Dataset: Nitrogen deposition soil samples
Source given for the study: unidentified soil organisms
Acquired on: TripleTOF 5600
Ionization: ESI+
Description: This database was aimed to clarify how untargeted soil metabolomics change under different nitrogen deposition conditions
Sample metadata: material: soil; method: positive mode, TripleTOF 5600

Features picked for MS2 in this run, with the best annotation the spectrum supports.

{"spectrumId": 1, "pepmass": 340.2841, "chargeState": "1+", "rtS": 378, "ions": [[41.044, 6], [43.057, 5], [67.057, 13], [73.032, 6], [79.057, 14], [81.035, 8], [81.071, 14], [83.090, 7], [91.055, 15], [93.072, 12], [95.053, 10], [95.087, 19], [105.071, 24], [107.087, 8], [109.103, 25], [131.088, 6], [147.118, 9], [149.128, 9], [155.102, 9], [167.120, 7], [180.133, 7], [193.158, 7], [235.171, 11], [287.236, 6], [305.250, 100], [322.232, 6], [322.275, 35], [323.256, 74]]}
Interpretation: Ion formula C20H38NO3+; adduct and structure open. Confidence 1.00.
Peaks:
- m/z 323.256 C20H35O3+ (NH3 lost)
- m/z 322.275 C20H36NO2+ (H2O lost)
- m/z 305.250 C20H33O2+ (H2O + NH3 lost)
- m/z 287.236 C20H31O+ (2 H2O + NH3 lost)
- m/z 193.158 C13H21O+ (C7H17NO2 lost)
- m/z 147.118 C11H15+ (C9H23NO3 lost)
- m/z 107.087 C8H11+
- m/z 105.071 C8H9+
- m/z 95.087 C7H11+
- m/z 91.055 C7H7+
- m/z 81.071 C6H9+

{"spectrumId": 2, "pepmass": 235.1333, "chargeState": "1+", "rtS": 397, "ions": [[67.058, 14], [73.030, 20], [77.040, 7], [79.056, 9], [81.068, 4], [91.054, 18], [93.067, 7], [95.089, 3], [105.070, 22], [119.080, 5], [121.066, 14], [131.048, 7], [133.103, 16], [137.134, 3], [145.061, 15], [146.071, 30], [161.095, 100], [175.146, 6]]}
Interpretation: Ion formula C14H19O3+; adduct and structure open. Confidence 0.99.
Peaks:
- m/z 161.095 C11H13O+ (C3H6O2 lost)
- m/z 133.103 C10H13+ (C4H6O3 lost)
- m/z 131.048 C9H7O+ (C5H12O2 lost)
- m/z 121.066 C8H9O+ (C6H10O2 lost)
- m/z 105.070 C8H9+ (C6H10O3 lost)
- m/z 91.054 C7H7+ (C7H12O3 lost)
- m/z 79.056 C6H7+ (C8H12O3 lost)
- m/z 77.040 C6H5+ (C8H14O3 lost)

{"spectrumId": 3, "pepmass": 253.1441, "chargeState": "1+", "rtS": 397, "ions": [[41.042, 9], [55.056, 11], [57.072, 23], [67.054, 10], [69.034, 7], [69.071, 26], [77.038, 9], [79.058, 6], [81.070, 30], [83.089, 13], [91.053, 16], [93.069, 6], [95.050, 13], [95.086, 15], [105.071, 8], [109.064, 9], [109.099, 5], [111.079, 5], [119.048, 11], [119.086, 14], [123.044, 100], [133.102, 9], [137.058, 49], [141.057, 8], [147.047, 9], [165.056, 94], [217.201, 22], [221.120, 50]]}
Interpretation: Ion C14H21O4+, likely [M+H]+ of C14H20O4; structure open. Confidence 0.97.
Peaks:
- m/z 165.056 C9H9O3+ (C5H12O lost)
- m/z 137.058 C8H9O2+ (C6H12O2 lost)
- m/z 133.102 C10H13+ (C4H8O4 lost)
- m/z 123.044 C7H7O2+ (C7H14O2 lost)
- m/z 119.086 C9H11+ (C5H10O4 lost)
- m/z 119.048 C8H7O+ (C6H14O3 lost)
- m/z 111.079 C7H11O+ (C7H10O3 lost)
- m/z 109.064 C7H9O+ (C7H12O3 lost)
- m/z 105.071 C8H9+ (C6H12O4 lost)
- m/z 95.086 C7H11+ (C7H10O4 lost)
- m/z 95.050 C6H7O+ (C8H14O3 lost)
- m/z 93.069 C7H9+ (C7H12O4 lost)
- m/z 91.053 C7H7+ (C7H14O4 lost)
- m/z 81.070 C6H9+ (C8H12O4 lost)
- m/z 77.038 C6H5+ (C8H16O4 lost)
- m/z 69.071 C5H9+ (C9H12O4 lost)
- m/z 69.034 C4H5O+ (C10H16O3 lost)
- m/z 67.054 C5H7+ (C9H14O4 lost)
- m/z 55.056 C4H7+ (C10H14O4 lost)

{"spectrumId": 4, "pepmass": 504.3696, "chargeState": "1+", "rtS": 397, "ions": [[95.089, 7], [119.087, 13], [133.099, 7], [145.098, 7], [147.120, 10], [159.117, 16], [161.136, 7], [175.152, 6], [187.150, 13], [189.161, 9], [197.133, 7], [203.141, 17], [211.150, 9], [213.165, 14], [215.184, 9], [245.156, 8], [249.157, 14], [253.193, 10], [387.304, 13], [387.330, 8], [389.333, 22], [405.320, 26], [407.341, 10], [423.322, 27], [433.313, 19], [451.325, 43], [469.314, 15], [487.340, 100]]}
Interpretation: Ion formula C30H50NO5+; adduct and structure open. Confidence 1.00.
Peaks:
- m/z 487.340 C30H47O5+ (NH3 lost)
- m/z 451.325 C30H43O3+ (2 H2O + NH3 lost)
- m/z 433.313 C30H41O2+ (H9NO3 lost)
- m/z 423.322 C29H43O2+ (CH7NO3 lost)
- m/z 387.330 C26H43O2+ (C4H7NO3 lost)
- m/z 387.304 C29H39+ (CH11NO5 lost)
- m/z 253.193 C19H25+
- m/z 245.156 C16H21O2+
- m/z 213.165 C16H21+
- m/z 211.150 C16H19+
- m/z 203.141 C14H19O+
- m/z 197.133 C15H17+
- m/z 187.150 C14H19+
- m/z 159.117 C12H15+
- m/z 119.087 C9H11+

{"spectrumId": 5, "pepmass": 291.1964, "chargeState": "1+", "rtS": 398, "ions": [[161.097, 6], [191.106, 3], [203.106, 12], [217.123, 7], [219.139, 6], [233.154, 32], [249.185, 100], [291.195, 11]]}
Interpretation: Ion formula C18H27O3+; adduct and structure open. Confidence 1.00.
Candidates, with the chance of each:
- COC(=O)CC(O)c1cc(C(C)(C)C)c(O)c(C(C)(C)C)c1 as [M+H-H2O]+, p=8%
- 1-(3,5-ditert-butyl-4-hydroxyphenyl)butane-1,3-dione, CC(=O)CC(=O)c1cc(C(C)(C)C)c(O)c(C(C)(C)C)c1 as [M+H]+, p=5%
- not listed, p=87%
Peaks:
- m/z 291.195 C18H27O3+ (precursor)
- m/z 249.185 C16H25O2+ (C2H2O lost)
- m/z 233.154 C15H21O2+ (C3H6O lost)
- m/z 219.139 C14H19O2+ (C4H8O lost)
- m/z 217.123 C14H17O2+ (C4H10O lost)
- m/z 203.106 C13H15O2+ (C5H12O lost)
- m/z 161.097 C11H13O+ (C7H14O2 lost)

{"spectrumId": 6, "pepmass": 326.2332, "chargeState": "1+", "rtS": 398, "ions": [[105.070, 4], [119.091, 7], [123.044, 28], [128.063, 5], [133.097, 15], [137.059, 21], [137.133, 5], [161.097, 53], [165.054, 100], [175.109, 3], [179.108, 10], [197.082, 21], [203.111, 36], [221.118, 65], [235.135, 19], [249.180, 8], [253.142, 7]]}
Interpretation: Ion C18H32NO4+, likely [M+NH4]+ of C18H28O4; structure open. Confidence 0.97.
Peaks:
- m/z 253.142 C14H21O4+ (C4H11N lost)
- m/z 197.082 C10H13O4+ (C8H19N lost)
- m/z 179.108 C11H15O2+ (C7H17NO2 lost)
- m/z 165.054 C9H9O3+ (C9H23NO lost)
- m/z 161.097 C11H13O+ (C7H19NO3 lost)
- m/z 137.133 C10H17+ (C8H15NO4 lost)
- m/z 137.059 C8H9O2+ (C10H23NO2 lost)
- m/z 123.044 C7H7O2+

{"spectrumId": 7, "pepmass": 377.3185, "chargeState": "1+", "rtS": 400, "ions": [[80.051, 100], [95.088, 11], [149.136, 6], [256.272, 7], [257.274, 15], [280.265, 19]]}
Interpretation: Ion formula C23H41N2O2+; adduct and structure open. Confidence 0.97.
Peaks:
- m/z 280.265 C18H34NO+ (C5H7NO lost)
- m/z 80.051 C5H6N+

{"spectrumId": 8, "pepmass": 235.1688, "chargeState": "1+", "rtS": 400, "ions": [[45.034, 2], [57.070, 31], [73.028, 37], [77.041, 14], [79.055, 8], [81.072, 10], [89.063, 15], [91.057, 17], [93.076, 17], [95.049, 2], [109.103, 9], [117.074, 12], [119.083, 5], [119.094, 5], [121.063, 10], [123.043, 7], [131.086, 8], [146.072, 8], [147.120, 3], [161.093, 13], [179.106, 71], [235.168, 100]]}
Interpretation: Ion formula C15H23O2+; adduct and structure open. Confidence 0.95.
Candidates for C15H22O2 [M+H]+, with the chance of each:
- 3,5-Di-tert-butylsalicylaldehyde, CC(C)(C)c1cc(C=O)c(O)c(C(C)(C)C)c1, p=11%
- not listed, p=89%
Peaks:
- m/z 235.168 C15H23O2+ (precursor)
- m/z 179.106 C11H15O2+ (C4H8 lost)
- m/z 131.086 C10H11+ (C5H12O2 lost)
- m/z 123.043 C7H7O2+ (C8H16 lost)
- m/z 109.103 C8H13+ (C7H10O2 lost)
- m/z 81.072 C6H9+ (C9H14O2 lost)
- m/z 79.055 C6H7+ (C9H16O2 lost)
- m/z 73.028 C3H5O2+ (C12H18 lost)
- m/z 57.070 C4H9+ (C11H14O2 lost)

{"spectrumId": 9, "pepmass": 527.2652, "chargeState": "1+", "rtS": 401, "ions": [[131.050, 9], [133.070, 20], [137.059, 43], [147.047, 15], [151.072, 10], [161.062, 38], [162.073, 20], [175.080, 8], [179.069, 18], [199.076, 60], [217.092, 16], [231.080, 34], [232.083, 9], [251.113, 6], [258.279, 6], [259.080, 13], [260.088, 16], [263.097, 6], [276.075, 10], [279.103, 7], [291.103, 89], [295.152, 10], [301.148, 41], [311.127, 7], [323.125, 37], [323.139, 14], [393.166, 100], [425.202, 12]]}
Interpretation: Ion C30H39O8+, likely [M+H]+ of C30H38O8; structure open. Likely class: 2-arylbenzofuran flavonoids. Confidence 0.95.
Candidates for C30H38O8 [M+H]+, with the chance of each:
- COc1cc(C2Oc3c(OC)cc(C=CCOC(=O)CC(C)C)cc3C2COC(=O)CC(C)C)ccc1O, p=43%
- not listed, p=57%
Peaks:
- m/z 393.166 C24H25O5+ (C6H14O3 lost)
- m/z 323.125 C20H19O4+
- m/z 311.127 C19H19O4+
- m/z 295.152 C16H23O5+
- m/z 291.103 C19H15O3+
- m/z 279.103 C18H15O3+
- m/z 259.080 C11H15O7+
- m/z 251.113 C10H19O7+
- m/z 231.080 C17H11O+
- m/z 199.076 C13H11O2+
- m/z 179.069 C10H11O3+
- m/z 137.059 C8H9O2+
- m/z 131.050 C9H7O+

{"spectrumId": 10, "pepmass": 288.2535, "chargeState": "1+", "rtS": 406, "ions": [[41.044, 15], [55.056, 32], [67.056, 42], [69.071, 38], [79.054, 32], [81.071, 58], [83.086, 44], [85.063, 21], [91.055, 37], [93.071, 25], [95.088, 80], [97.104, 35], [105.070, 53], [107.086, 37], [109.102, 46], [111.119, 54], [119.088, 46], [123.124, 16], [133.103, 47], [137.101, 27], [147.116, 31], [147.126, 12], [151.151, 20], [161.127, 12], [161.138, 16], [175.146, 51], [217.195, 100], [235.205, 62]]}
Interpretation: Ion formula C16H34NO3+; adduct and structure open. Confidence 0.98.
Peaks:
- m/z 235.205 C16H27O+ (2 H2O + NH3 lost)
- m/z 217.195 C16H25+ (H9NO3 lost)
- m/z 147.116 C11H15+ (C5H19NO3 lost)
- m/z 109.102 C8H13+ (C8H21NO3 lost)
- m/z 107.086 C8H11+ (C8H23NO3 lost)
- m/z 105.070 C8H9+ (C8H25NO3 lost)
- m/z 93.071 C7H9+ (C9H25NO3 lost)
- m/z 91.055 C7H7+ (C9H27NO3 lost)
- m/z 85.063 C5H9O+
- m/z 83.086 C6H11+
- m/z 81.071 C6H9+
- m/z 79.054 C6H7+
- m/z 69.071 C5H9+
- m/z 67.056 C5H7+
- m/z 55.056 C4H7+

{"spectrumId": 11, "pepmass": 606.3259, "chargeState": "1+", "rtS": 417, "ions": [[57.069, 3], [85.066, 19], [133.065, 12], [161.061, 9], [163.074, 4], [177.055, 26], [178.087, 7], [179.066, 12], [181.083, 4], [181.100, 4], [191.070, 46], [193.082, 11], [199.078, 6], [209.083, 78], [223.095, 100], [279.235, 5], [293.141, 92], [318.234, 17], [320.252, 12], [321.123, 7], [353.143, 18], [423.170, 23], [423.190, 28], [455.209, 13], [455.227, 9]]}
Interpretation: Ion formula C32H48NO10+; adduct and structure open. Confidence 0.95.
Peaks:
- m/z 455.227 C23H35O9+ (C9H13NO lost)
- m/z 423.170 C21H27O9+ (C11H21NO lost)
- m/z 353.143 C14H25O10+
- m/z 293.141 C16H21O5+
- m/z 223.095 C12H15O4+
- m/z 209.083 C11H13O4+
- m/z 191.070 C11H11O3+
- m/z 178.087 C10H12NO2+
- m/z 177.055 C10H9O3+
- m/z 161.061 C10H9O2+
- m/z 133.065 C9H9O+
- m/z 85.066 C5H9O+

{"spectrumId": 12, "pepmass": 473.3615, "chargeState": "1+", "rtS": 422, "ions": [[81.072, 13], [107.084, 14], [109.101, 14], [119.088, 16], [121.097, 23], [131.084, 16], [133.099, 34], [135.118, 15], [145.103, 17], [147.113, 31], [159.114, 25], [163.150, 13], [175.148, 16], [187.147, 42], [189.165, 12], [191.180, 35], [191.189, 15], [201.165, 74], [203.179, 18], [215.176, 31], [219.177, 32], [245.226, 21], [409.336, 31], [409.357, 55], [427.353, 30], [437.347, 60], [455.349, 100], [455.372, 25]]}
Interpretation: Ion formula C30H49O4+; adduct and structure open. Confidence 1.00.
Peaks:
- m/z 455.349 C30H47O3+ (H2O lost)
- m/z 427.353 C29H47O2+ (CH2O2 lost)
- m/z 409.336 C25H45O4+ (C5H4 lost)
- m/z 245.226 C18H29+
- m/z 203.179 C15H23+
- m/z 201.165 C15H21+
- m/z 191.180 C14H23+
- m/z 189.165 C14H21+
- m/z 187.147 C14H19+
- m/z 175.148 C13H19+
- m/z 163.150 C12H19+
- m/z 145.103 C11H13+
- m/z 135.118 C10H15+
- m/z 109.101 C8H13+
- m/z 81.072 C6H9+

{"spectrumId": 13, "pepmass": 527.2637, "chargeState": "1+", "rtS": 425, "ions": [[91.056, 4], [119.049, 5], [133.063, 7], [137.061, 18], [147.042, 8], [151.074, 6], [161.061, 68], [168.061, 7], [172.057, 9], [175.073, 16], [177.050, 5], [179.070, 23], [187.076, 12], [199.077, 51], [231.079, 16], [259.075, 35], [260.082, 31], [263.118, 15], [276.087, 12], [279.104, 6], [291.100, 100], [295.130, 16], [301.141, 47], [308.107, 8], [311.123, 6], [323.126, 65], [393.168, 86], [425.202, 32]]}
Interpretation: Ion C30H39O8+, likely [M+H]+ of C30H38O8; structure open. Likely class: 2-arylbenzofuran flavonoids. Confidence 0.96.
Candidates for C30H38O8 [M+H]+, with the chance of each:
- COc1cc(C2Oc3c(OC)cc(C=CCOC(=O)CC(C)C)cc3C2COC(=O)CC(C)C)ccc1O, p=43%
- not listed, p=57%
Peaks:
- m/z 393.168 C24H25O5+ (C6H14O3 lost)
- m/z 323.126 C20H19O4+
- m/z 301.141 C18H21O4+
- m/z 295.130 C19H19O3+
- m/z 291.100 C19H15O3+
- m/z 279.104 C18H15O3+
- m/z 259.075 C18H11O2+
- m/z 231.079 C17H11O+
- m/z 199.077 C13H11O2+
- m/z 187.076 C12H11O2+
- m/z 179.070 C10H11O3+
- m/z 161.061 C10H9O2+
- m/z 151.074 C9H11O2+
- m/z 137.061 C8H9O2+
- m/z 133.063 C9H9O+
- m/z 119.049 C8H7O+
- m/z 91.056 C7H7+

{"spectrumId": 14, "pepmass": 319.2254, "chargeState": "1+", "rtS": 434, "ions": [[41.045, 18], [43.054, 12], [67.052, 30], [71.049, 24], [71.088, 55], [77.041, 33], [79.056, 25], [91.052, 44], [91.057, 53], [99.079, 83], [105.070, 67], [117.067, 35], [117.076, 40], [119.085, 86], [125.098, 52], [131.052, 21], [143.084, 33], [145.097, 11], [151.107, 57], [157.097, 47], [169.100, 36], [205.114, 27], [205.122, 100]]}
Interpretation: Ion formula C18H32NaO3+; adduct and structure open. Another ion of the same compound would help confirm this. Confidence 0.96.
Peaks:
- m/z 205.122 C11H18NaO2+ (C7H14O lost)
- m/z 105.070 C8H9+
- m/z 99.079 C6H11O+
- m/z 71.049 C4H7O+
- m/z 43.054 C3H7+

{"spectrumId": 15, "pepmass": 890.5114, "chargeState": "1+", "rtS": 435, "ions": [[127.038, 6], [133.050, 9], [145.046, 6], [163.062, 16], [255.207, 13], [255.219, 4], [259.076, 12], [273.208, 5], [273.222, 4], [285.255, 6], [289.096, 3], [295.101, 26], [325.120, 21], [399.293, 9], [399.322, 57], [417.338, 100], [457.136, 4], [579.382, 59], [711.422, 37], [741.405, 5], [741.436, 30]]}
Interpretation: Ion formula C44H76NO17+; adduct and structure open. Likely class: Steroids and steroid derivatives. Confidence 0.91.
Peaks:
- m/z 741.436 C39H65O13+ (C5H11NO4 lost)
- m/z 741.405 C38H61O14+ (C6H15NO3 lost)
- m/z 711.422 C34H63O15+ (C10H13NO2 lost)
- m/z 417.338 C27H45O3+
- m/z 399.322 C27H43O2+
- m/z 325.120 C23H17O2+
- m/z 295.101 C11H19O9+
- m/z 285.255 C21H33+
- m/z 273.222 C19H29O+
- m/z 273.208 C15H29O4+
- m/z 259.076 C18H11O2+
- m/z 133.050 C5H9O4+
- m/z 127.038 C6H7O3+

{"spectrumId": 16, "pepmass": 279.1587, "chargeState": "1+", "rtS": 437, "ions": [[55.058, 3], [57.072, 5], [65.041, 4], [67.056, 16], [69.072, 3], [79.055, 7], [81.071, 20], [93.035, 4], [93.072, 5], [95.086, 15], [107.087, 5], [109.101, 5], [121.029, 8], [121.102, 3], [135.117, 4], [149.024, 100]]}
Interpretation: Formula C16H22O4, ion [M+H]+. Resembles Dibutyl phthalate (CCCCOC(=O)c1ccccc1C(=O)OCCCC) but not peak for peak; possibly an isomer. Class: Benzenoids / Benzene and substituted derivatives.
Peaks:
- m/z 149.024 C8H5O3+ (C8H18O lost)
- m/z 135.117 C10H15+ (C6H8O4 lost)
- m/z 121.102 C9H13+ (C7H10O4 lost)
- m/z 121.029 C7H5O2+ (C9H18O2 lost)
- m/z 109.101 C8H13+ (C8H10O4 lost)
- m/z 95.086 C7H11+ (C9H12O4 lost)
- m/z 81.071 C6H9+ (C10H14O4 lost)
- m/z 79.055 C6H7+
- m/z 69.072 C5H9+
- m/z 67.056 C5H7+

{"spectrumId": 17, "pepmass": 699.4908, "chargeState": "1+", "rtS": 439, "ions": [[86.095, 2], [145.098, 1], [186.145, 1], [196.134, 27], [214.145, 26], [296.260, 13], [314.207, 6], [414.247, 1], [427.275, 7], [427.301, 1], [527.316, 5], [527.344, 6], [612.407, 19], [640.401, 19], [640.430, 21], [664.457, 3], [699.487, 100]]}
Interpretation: Ion formula C36H67N4O9+; adduct and structure open. Likely class: Peptidomimetics. Confidence 0.96.
Peaks:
- m/z 699.487 C36H67N4O9+ (precursor)
- m/z 664.457 C36H62N3O8+ (H2O + NH3 lost)
- m/z 612.407 C33H58NO9+ (C3H9N3 lost)
- m/z 527.344 C26H47N4O7+ (C10H20O2 lost)
- m/z 527.316 C28H47O9+ (C8H20N4 lost)
- m/z 427.275 C17H39N4O8+
- m/z 314.207 C15H28N3O4+
- m/z 296.260 C18H34NO2+
- m/z 214.145 C11H20NO3+
- m/z 196.134 C11H18NO2+
- m/z 145.098 C6H13N2O2+
- m/z 86.095 C5H12N+

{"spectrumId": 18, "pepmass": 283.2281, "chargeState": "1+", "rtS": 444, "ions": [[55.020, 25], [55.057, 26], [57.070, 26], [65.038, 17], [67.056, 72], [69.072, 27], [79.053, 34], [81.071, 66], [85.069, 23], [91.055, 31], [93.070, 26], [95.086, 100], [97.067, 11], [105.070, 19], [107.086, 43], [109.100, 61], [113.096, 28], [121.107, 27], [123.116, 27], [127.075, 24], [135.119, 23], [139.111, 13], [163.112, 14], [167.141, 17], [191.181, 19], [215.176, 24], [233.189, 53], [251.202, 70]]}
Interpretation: Ion formula C17H31O3+; adduct and structure open. Confidence 1.00.
Peaks:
- m/z 251.202 C16H27O2+ (CH4O lost)
- m/z 233.189 C16H25O+ (CH6O2 lost)
- m/z 191.181 C14H23+ (C3H8O3 lost)
- m/z 139.111 C9H15O+ (C8H16O2 lost)
- m/z 127.075 C7H11O2+ (C10H20O lost)
- m/z 123.116 C9H15+ (C8H16O3 lost)
- m/z 113.096 C7H13O+ (C10H18O2 lost)
- m/z 109.100 C8H13+ (C9H18O3 lost)
- m/z 107.086 C8H11+ (C9H20O3 lost)
- m/z 105.070 C8H9+ (C9H22O3 lost)
- m/z 95.086 C7H11+ (C10H20O3 lost)
- m/z 93.070 C7H9+ (C10H22O3 lost)
- m/z 91.055 C7H7+ (C10H24O3 lost)
- m/z 81.071 C6H9+
- m/z 79.053 C6H7+
- m/z 67.056 C5H7+
- m/z 65.038 C5H5+
- m/z 57.070 C4H9+

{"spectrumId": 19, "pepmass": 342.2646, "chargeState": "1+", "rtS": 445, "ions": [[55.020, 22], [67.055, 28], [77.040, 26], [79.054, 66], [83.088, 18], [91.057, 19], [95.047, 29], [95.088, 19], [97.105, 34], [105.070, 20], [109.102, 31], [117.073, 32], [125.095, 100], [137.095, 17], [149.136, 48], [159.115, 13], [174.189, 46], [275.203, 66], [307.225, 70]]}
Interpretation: Ion formula C19H36NO4+; adduct and structure open. Confidence 0.93.
Peaks:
- m/z 307.225 C19H31O3+ (H2O + NH3 lost)
- m/z 275.203 C18H27O2+ (CH9NO2 lost)
- m/z 137.095 C9H13O+
- m/z 125.095 C8H13O+
- m/z 109.102 C8H13+
- m/z 105.070 C8H9+
- m/z 79.054 C6H7+
- m/z 77.040 C6H5+
- m/z 67.055 C5H7+

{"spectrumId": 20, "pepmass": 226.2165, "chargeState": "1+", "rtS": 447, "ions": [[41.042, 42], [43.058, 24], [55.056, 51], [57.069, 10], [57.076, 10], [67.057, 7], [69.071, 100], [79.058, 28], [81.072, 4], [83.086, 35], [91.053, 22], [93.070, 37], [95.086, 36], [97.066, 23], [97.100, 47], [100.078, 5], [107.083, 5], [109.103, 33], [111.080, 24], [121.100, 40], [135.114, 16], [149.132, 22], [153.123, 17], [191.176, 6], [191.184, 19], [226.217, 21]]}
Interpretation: Ion formula C14H28NO+; adduct and structure open. Confidence 0.99.
Peaks:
- m/z 226.217 C14H28NO+ (precursor)
- m/z 149.132 C11H17+ (C3H11NO lost)
- m/z 121.100 C9H13+ (C5H15NO lost)
- m/z 111.080 C7H11O+ (C7H17N lost)
- m/z 97.100 C7H13+ (C7H15NO lost)
- m/z 97.066 C6H9O+ (C8H19N lost)
- m/z 95.086 C7H11+ (C7H17NO lost)
- m/z 93.070 C7H9+ (C7H19NO lost)
- m/z 91.053 C7H7+ (C7H21NO lost)
- m/z 83.086 C6H11+ (C8H17NO lost)
- m/z 69.071 C5H9+ (C9H19NO lost)
- m/z 57.069 C4H9+ (C10H19NO lost)

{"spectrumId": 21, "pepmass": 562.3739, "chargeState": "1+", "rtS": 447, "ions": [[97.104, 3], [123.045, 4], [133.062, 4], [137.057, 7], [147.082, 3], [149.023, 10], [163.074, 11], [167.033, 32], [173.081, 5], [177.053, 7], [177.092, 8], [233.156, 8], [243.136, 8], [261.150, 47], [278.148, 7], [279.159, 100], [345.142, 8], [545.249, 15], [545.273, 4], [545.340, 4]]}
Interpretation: Ion C32H52NO7+, likely [M+NH4]+ of C32H48O7; structure open. Likely class: Benzene and substituted derivatives. Confidence 0.94.
Peaks:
- m/z 279.159 C16H23O4+
- m/z 261.150 C16H21O3+
- m/z 243.136 C16H19O2+
- m/z 177.092 C11H13O2+
- m/z 177.053 C10H9O3+
- m/z 173.081 C8H13O4+
- m/z 167.033 C8H7O4+
- m/z 163.074 C10H11O2+
- m/z 149.023 C8H5O3+
- m/z 123.045 C7H7O2+

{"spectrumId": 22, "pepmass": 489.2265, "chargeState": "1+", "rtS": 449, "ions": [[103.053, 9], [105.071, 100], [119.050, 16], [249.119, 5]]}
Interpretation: Ion formula C30H33O6+; adduct and structure open. Another ion of the same compound would help confirm this. Confidence 0.93.
Peaks:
- m/z 119.050 C8H7O+
- m/z 105.071 C8H9+
- m/z 103.053 C8H7+
